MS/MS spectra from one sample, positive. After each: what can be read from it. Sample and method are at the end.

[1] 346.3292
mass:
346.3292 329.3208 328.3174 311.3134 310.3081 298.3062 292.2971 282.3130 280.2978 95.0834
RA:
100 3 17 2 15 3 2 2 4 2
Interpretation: Ion C20H44NO3+, likely [M+H]+ of C20H43NO3; structure open. Estimated probability 0.95. Retention time: 7.5 min.
Assigned peaks: 346.3292 C20H44NO3+ (precursor) | 328.3174 C20H42NO2+ | 310.3081 C20H40NO+ | 298.3062 C19H40NO+ | 292.2971 C20H38N+ | 282.3130 C19H40N+ | 280.2978 C19H38N+ | 95.0834 C7H11+

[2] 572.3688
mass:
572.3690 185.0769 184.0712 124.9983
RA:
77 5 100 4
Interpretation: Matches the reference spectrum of LPC 22:4: C30H54NO7P, ion [M+H]+. Belongs to lysophosphatidylcholine. Retention time: 7.8 min.
Assigned peaks: 572.3690 C30H55NO7P+ (precursor) | 184.0712 C5H15NO4P+ | 124.9983 C2H6O4P+

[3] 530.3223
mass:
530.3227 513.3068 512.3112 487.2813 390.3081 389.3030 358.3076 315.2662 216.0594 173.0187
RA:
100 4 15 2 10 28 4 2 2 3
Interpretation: Lipid LPE 22:4 (C27H48NO7P, [M+H]+); chains and positions are not fixed. Estimated probability 0.94. Retention time: 7.9 min.
Assigned peaks: 530.3227 C27H49NO7P+ (precursor) | 512.3112 C27H47NO6P+ | 487.2813 C25H44O7P+ | 389.3030 C25H41O3+ | 358.3076 C24H40NO+ | 315.2662 C22H35O+ | 216.0594 C5H15NO6P+ | 173.0187 C3H10O6P+

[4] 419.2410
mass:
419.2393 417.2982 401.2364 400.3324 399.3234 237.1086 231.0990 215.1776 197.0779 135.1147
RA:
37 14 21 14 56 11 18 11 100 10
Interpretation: Composition C24H35O6+; not identified further. Likely class: Prenol lipids. Estimated probability 1.00. Retention time: 8.0 min.
Assigned peaks: 419.2393 C24H35O6+ (precursor) | 237.1086 C13H17O4+ | 231.0990 C14H15O3+ | 215.1776 C16H23+ | 197.0779 C10H13O4+ | 135.1147 C10H15+

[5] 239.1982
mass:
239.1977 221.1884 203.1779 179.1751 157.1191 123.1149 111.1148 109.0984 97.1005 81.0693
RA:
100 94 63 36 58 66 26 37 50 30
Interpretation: Ion C15H27O2+, likely [M+H]+ of C15H26O2; structure open. Estimated probability 0.93. Retention time: 8.1 min.
Assigned peaks: 239.1977 C15H27O2+ (precursor) | 221.1884 C15H25O+ | 203.1779 C15H23+ | 123.1149 C9H15+ | 111.1148 C8H15+ | 97.1005 C7H13+ | 81.0693 C6H9+

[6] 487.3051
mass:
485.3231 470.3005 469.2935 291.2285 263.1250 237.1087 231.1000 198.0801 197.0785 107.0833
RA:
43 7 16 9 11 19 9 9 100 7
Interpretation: Composition C29H43O6+; not identified further. Estimated probability 0.99. Retention time: 9.6 min.
Assigned peaks: 469.2935 C29H41O5+ | 291.2285 C19H31O2+ | 263.1250 C15H19O4+ | 237.1087 C13H17O4+ | 231.1000 C14H15O3+ | 197.0785 C10H13O4+ | 107.0833 C8H11+

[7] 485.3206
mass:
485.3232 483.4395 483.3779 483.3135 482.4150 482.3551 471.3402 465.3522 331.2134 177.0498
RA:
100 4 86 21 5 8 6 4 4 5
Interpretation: Unknown. Retention time: 10.0 min.

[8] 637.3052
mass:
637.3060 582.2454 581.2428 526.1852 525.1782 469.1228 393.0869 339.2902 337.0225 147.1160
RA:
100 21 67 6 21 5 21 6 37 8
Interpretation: Unknown. Retention time: 10.2 min.

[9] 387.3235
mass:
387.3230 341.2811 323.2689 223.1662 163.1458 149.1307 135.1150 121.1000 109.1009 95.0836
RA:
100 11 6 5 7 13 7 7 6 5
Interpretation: Ion formula probably C26H43O2+. Likely class: Steroids and steroid derivatives. Estimated probability 0.88. Retention time: 10.3 min.
Assigned peaks: 387.3230 C26H43O2+ (precursor) | 341.2811 C24H37O+ | 323.2689 C24H35+ | 223.1662 C14H23O2+ | 163.1458 C12H19+ | 149.1307 C11H17+ | 135.1150 C10H15+ | 121.1000 C9H13+ | 109.1009 C8H13+ | 95.0836 C7H11+
Candidates, with the chance of each: CCOC(=O)CCC(C)C1CCC2C3CCC4CC(O)CCC4(C)C3CCC12C as [M+H-H2O]+, p=0.16 | CCOC(=O)CCC(C)C1CCC2C3CC=C4CCCCC4(C)C3CCC12C as [M+H]+, p=0.13 | something else, p=0.71

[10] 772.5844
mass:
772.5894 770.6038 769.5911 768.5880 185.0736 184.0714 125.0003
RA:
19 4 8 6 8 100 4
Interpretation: Composition C43H83NO8P+; not identified further. Likely class: Glycerophospholipids. Estimated probability 1.00. Retention time: 12.6 min.
Assigned peaks: 184.0714 C5H15NO4P+

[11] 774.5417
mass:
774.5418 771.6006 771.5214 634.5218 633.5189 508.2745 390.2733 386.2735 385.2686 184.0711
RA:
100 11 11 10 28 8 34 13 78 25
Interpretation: Composition C45H77NO7P+; not identified further. Likely class: Glycerophospholipids. Estimated probability 0.97. Retention time: 13.3 min.
Assigned peaks: 774.5418 C45H77NO7P+ (precursor) | 633.5189 C43H69O3+ | 508.2745 C27H43NO6P+ | 184.0711 C5H15NO4P+

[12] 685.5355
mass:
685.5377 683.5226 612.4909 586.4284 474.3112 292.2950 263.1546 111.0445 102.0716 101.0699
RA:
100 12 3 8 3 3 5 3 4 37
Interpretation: No confident match or formula. Retention time: 13.8 min.

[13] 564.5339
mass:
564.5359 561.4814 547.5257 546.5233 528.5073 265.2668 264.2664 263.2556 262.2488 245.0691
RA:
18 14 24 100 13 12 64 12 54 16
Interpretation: Lipid: Cer 36:2;O2 (C36H69NO3, [M+H]+). Retention time: 14.0 min.
Assigned peaks: 564.5359 C36H70NO3+ (precursor) | 546.5233 C36H68NO2+ | 528.5073 C36H66NO+ | 264.2664 C18H34N+ | 262.2488 C18H32N+

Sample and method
Sample origin: Mus musculus
Mass spectrometer: maXis
Preparation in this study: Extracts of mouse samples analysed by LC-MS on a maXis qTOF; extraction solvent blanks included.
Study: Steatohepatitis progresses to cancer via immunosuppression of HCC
Tags: HCC, NAFLD, NASH
